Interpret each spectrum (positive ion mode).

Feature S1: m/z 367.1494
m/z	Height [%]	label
188.0699	100	C11H10NO2+
146.0595	83	C9H8NO+
229.0955	32	C13H13N2O2+
144.0798	30	C10H10N+
130.0641	29	C9H8N+ indolylmethyl (quinolinium)
156.0793	27
332.1121	26	C17H18NO6+ (H2O + NH3 lost)
276.1225	19	C15H18NO4+ (C2H5NO3 lost)
132.0803	18	C9H10N+
258.1104	16	C15H16NO3+
Best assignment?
C17H22N2O7, seen as [M+H]+. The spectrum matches 1-beta-D-Glucopyranosyl-L-tryptophan, NC(Cc1cn(C2OC(CO)C(O)C(O)C2O)c2ccccc12)C(=O)O (MSI level 2). Isomers are not excluded. Belongs to Nucleoside and nucleotide analogues. It comes off at 52 s.

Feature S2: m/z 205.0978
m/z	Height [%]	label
146.0605	100	C9H8NO+ (C2H5NO lost)
118.0658	90	C8H8N+ (piece *c1c[nH]c2ccccc12)
143.0729	52	C10H9N+•
144.0803	44	C10H10N+ (CH3NO2 lost)
115.0544	26	C9H7+ (C2H6N2O2 lost)
132.0809	26	C9H10N+ (piece *Cc1c[nH]c2ccccc12)
142.0651	25	C10H8N+ (CH5NO2 lost)
170.0596	20	C11H8NO+ (H2O + NH3 lost)
188.0700	18	C11H10NO2+ (NH3 lost)
130.0651	18	C9H8N+ indolylmethyl (quinolinium)
Identity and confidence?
Level 2: Tryptophan | C11H12N2O2 | [M+H]+ | NC(Cc1c[nH]c2ccccc12)C(=O)O. Class: Organoheterocyclic compounds > Indoles and derivatives. It comes off at 53 s.

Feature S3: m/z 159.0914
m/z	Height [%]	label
117.0563	100	C8H7N+•
130.0652	82	C9H8N+ (CH3N lost)
115.0543	79	C9H7+ (CH4N2 lost)
132.0799	54	C9H10N+ (HCN lost)
159.0896	48	precursor
142.0641	30	C10H8N+ (NH3 lost)
103.0530	16	C8H7+ (C2H4N2 lost)
143.0684	15
140.0502	14
116.0534	12
What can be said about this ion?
Ion C10H11N2+, likely [M+H]+ of C10H10N2; structure open. Likely class: Indoles and derivatives. Confidence 0.93. It comes off at 54 s.
Ranked candidates for C10H10N2 [M+H]+: 1,2,3,4-tetrahydropyrrolo[2,3-b]indole, c1ccc2c3c([nH]c2c1)NCC3 39%; 3-(aziridin-2-yl)-1H-indole, c1ccc2c(C3CN3)c[nH]c2c1 10%; 2-(1H-indol-3-yl)ethanimine, N=CCc1c[nH]c2ccccc12 6%; none of these 45%

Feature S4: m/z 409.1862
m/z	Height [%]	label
188.0705	100	C11H10NO2+
146.0598	26	C9H8NO+
205.0964	19	C11H13N2O2+
189.0731	12
159.0911	5	C10H11N2+
144.0801	4	C10H10N+
Annotation?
Ion formula C22H25N4O4+; adduct and structure open. Likely class: Indoles and derivatives. Confidence 0.99. It comes off at 54 s.
Ranked candidates for C11H12N2O2 [2M+H]+: Tryptophan, NC(Cc1c[nH]c2ccccc12)C(=O)O 30%; none of these 70%

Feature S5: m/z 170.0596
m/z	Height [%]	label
115.0547	100	C9H7+ (C2HNO lost)
170.0604	61	precursor
142.0644	32	C10H8N+ (CO lost)
116.0569	17
141.0571	10	C10H7N+•
140.0470	10
134.0598	9
138.9998	9
143.0656	8
130.0668	6
What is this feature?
Ion C11H8NO+, likely [M+H]+ of C11H7NO; structure open. Confidence 0.93. It comes off at 55 s.

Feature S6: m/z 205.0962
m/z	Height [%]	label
118.0653	100	C8H8N+ (piece *c1c[nH]c2ccccc12)
146.0590	93	C9H8NO+ (C2H5NO lost)
143.0721	56	C10H9N+•
144.0794	45	C10H10N+ (CH3NO2 lost)
115.0538	30	C9H7+ (C2H6N2O2 lost)
142.0645	30	C10H8N+ (CH5NO2 lost)
170.0593	29	C11H8NO+ (H2O + NH3 lost)
132.0808	27	C9H10N+ (piece *Cc1c[nH]c2ccccc12)
130.0643	21	C9H8N+ indolylmethyl (quinolinium)
188.0685	18
What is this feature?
Tryptophan, C11H12N2O2, [M+H]+, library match (level 2). SMILES NC(Cc1c[nH]c2ccccc12)C(=O)O. (Indoles and derivatives). It comes off at 84 s.

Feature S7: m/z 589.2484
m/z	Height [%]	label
166.0859	100	C9H12NO2+
295.1273	89	C14H19N2O5+
120.0804	40	C8H10N+
296.1315	19
278.1000	17
232.0956	13	C13H14NO3+
167.0879	11
130.0487	8	C5H8NO3+
121.0832	7
186.0904	5	C12H12NO+
Annotation?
Ion formula C28H37N4O10+; adduct and structure open. Likely class: Carboxylic acids and derivatives. Confidence 1.00. It comes off at 87 s.

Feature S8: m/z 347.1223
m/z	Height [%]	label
311.1007	100	C17H15N2O4+ (2 H2O lost)
211.0846	95	C10H13NO4+•
193.0756	81	C13H9N2+
239.0779	56	C11H13NO5+•
293.0921	53	C17H13N2O3+ (3 H2O lost)
195.0893	52	C10H13NO3+•
301.1145	51
153.0532	50	C8H9O3+
283.1049	49	C13H17NO6+•
329.1114	45	C17H17N2O5+ (H2O lost)
Annotation?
Ion C17H19N2O6+, likely [M+H]+ of C17H18N2O6; structure open. Confidence 0.94. It comes off at 144 s.
Ranked candidates for C17H18N2O6 [M+H]+: O=C(O)c1cc2c([nH]c3ccccc32)c(C(O)CC(O)C(O)CO)n1 (in silico) 14%; none of these 86%

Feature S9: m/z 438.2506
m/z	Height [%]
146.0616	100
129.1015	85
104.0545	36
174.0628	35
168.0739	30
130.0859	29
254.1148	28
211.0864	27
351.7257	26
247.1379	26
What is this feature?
Not annotated. It comes off at 146 s.

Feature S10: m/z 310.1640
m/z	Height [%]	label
251.0909	100	C13H15O5+ (piece *CCOC(=O)C=Cc1cc(OC)c(O)c(OC)c1)
175.0387	33
207.0645	24	C11H11O4+ (piece *C(=O)C=Cc1cc(OC)c(O)c(OC)c1)
147.0436	12	C9H7O2+ coumaroyl acylium
252.0941	11
119.0491	6	C8H7O+
What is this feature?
Level 2: Sinapine | C16H24NO5 | [M]+ | COc1cc(C=CC(=O)OCC[N+](C)(C)C)cc(OC)c1O Isomers are not excluded. (Cinnamic acids and derivatives). It comes off at 164 s.

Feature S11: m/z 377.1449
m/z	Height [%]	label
243.0868	100
377.1451	27	precursor
172.0862	18	C10H10N3+
244.0889	14
198.0664	10	C11H8N3O+
216.0755	8
200.0808	7	C11H10N3O+
359.1326	5	C17H19N4O5+ (H2O lost)
Best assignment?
C17H20N4O6, [M+H]+: Riboflavin or an isomer (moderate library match). Cc1cc2nc3c(=O)[nH]c(=O)nc-3n(CC(O)C(O)C(O)CO)c2cc1C. Class: Pteridines and derivatives. It comes off at 167 s.

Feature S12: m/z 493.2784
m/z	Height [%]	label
493.2794	100	precursor
265.0845	35	C17H13O3+
251.0677	28	C14H9N3O2+•
155.1164	22
214.1901	19	C11H24N3O+
348.1220	16	C21H18NO4+
229.2013	16	C11H25N4O+
476.2526	11	C28H34N3O4+ (NH3 lost)
169.1324	11	C9H17N2O+
252.0714	10
Annotation?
Ion C28H37N4O4+, likely [M+H]+ of C28H36N4O4; structure open. Confidence 0.93. It comes off at 179 s.
Ranked candidates for C28H36N4O4 [M+H]+: O=C1CC2NCCCNCCCCN(CCCN1)C(=O)C=Cc1ccc(O)c(c1)Oc1ccc2cc1 18%; O=C1C2c3cc(ccc3OC2c2ccc(O)cc2)C2CC(O)=NCCCN1CCCCNCCCN2 14%; O=C1CC2NCCCNCCCCN(CCCN1)C(=O)C1c3c(cccc32)OC1c1ccc(O)cc1 5%; none of these 63%

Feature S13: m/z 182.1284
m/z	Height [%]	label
139.0733	100	C6H9N3O+•
124.0501	85	C5H6N3O+ (C4H10 lost)
182.1277	33	precursor
140.0798	24
126.0648	15
138.0657	14	C6H8N3O+ (C3H8 lost)
153.0872	14
152.0805	9	C7H10N3O+ (C2H6 lost)
125.0541	6
Best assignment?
Ion C9H16N3O+, likely [M+H]+ of C9H15N3O; structure open. Confidence 0.97. It comes off at 185 s.

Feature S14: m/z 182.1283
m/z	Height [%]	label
139.0736	100	C6H9N3O+•
124.0504	90	C5H6N3O+ (C4H10 lost)
182.1274	34	precursor
140.0800	19
138.0669	17
126.0656	15	C5H8N3O+ (C4H8 lost)
125.0528	9
153.0887	6
152.0803	6
112.0863	5	C5H10N3+ (C4H6O lost)
Annotation?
Ion C9H16N3O+, likely [M+H]+ of C9H15N3O; structure open. Confidence 0.97. It comes off at 186 s.

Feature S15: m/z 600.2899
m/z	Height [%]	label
147.0437	100	C9H7O2+
600.2904	61	precursor
204.1002	58	C12H14NO2+
454.2536	47	C22H36N3O7+
292.1996	18	C16H26N3O2+
455.2548	15
205.1030	12
119.0489	12	C8H7O+
438.2316	11	C29H30N2O2+•
437.2258	11	C22H33N2O7+
Identity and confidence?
Ion C31H42N3O9+, likely [M+H]+ of C31H41N3O9; structure open. Likely class: Organooxygen compounds. Confidence 0.95. It comes off at 194 s.

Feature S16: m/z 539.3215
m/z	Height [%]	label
539.3214	100	precursor
191.0694	51	C11H11O3+
147.0436	50	C9H7O2+
319.1999	38	C18H27N2O3+
375.2362	28	C20H31N4O3+
129.1379	27	C7H17N2+
248.1275	27	C14H18NO3+
393.2842	20	C21H37N4O3+
247.1439	19	C14H19N2O2+
275.1740	15	C16H23N2O2+
Which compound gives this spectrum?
Ion C30H43N4O5+, likely [M+H]+ of C30H42N4O5; structure open. Confidence 0.98. It comes off at 203 s.
Ranked candidates for C30H42N4O5 [M+H]+: COc1ccc(C=CC(=O)N2CCCCNCCCNC(c3ccc(O)cc3)CC(=O)NCCC2)cc1OC (in silico) 13%; none of these 87%

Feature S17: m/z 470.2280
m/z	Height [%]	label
220.0952	100	C12H14NO3+
163.0375	88	C7H5N3O2+•
308.1956	61	C16H26N3O3+
237.1208	22
470.2347	20
291.1700	19	C16H23N2O3+
120.0797	14	C8H10N+
145.0274	11	C9H5O2+
309.1955	10	C20H25N2O+
164.0408	10
Which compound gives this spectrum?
[M+H]+ of C25H31N3O6: Di-caffeoyl-spermidine, O=C(C=Cc1ccc(O)c(O)c1)NCCCCNCCCNC(=O)C=Cc1ccc(O)c(O)c1, or an isomer much like it. Confidence 0.90. It comes off at 204 s.
Ranked candidates for C25H31N3O6 [M+H]+: Di-caffeoyl-spermidine, O=C(C=Cc1ccc(O)c(O)c1)NCCCCNCCCNC(=O)C=Cc1ccc(O)c(O)c1 41%; NCCCCN(CCCNC(=O)C=Cc1ccc(O)c(O)c1)C(=O)C=Cc1ccc(O)c(O)c1 15%; NCCCN(CCCCNC(=O)C=Cc1ccc(O)c(O)c1)C(=O)C=Cc1ccc(O)c(O)c1 4%; none of these 40%

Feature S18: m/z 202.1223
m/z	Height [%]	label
174.0914	100	C11H12NO+ (C2H4 lost)
145.0884	15	C10H11N+•
202.1217	14	precursor
175.0939	11
159.0672	7
146.0956	7	C10H12N+ (C3H4O lost)
173.0834	6
131.0728	5
What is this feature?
Ion C13H16NO+, likely [M+H]+ of C13H15NO; structure open. Likely class: Quinolines and derivatives. Confidence 0.92. It comes off at 218 s.
Ranked candidates for C13H15NO [M+H]+: 6-ethoxy-2,4-dimethylquinoline, CCOc1ccc2nc(C)cc(C)c2c1 53%; none of these 47%

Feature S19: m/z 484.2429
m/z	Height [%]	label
177.0533	100	C10H9O3+
220.0965	45	C12H14NO3+
145.0280	38
163.0382	38	C9H7O3+
308.1949	36	C16H26N3O3+
234.1116	35
322.2124	30	C17H28N3O3+
484.2422	19	precursor
291.1701	18	C16H23N2O3+
323.2177	10
What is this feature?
C26H33N3O6, [M+H]+: Caffeoyl,feruloyl-spermidine or an isomer (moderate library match). COc1cc(C=CC(=O)NCCCCNCCCNC(=O)C=Cc2ccc(O)c(O)c2)ccc1O. Compound class: Cinnamic acids and derivatives. It comes off at 221 s.

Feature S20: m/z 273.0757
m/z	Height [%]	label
153.0168	100	C7H5O4+
147.0434	54	C9H7O2+
255.0664	16
107.0496	15	C7H7O+
148.0812	14
120.0857	13
259.0859	13
123.0436	12	C7H7O2+
184.0749	12
226.0840	11
Annotation?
Ion formula C15H13O5+; adduct and structure open. Confidence 0.98. It comes off at 222 s.

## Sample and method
Study organism: Mus musculus
Acquired on: maXis
Preparation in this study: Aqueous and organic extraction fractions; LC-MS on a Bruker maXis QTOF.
Extract: aqueous
Material: chow diet
Project: Mouse dataset
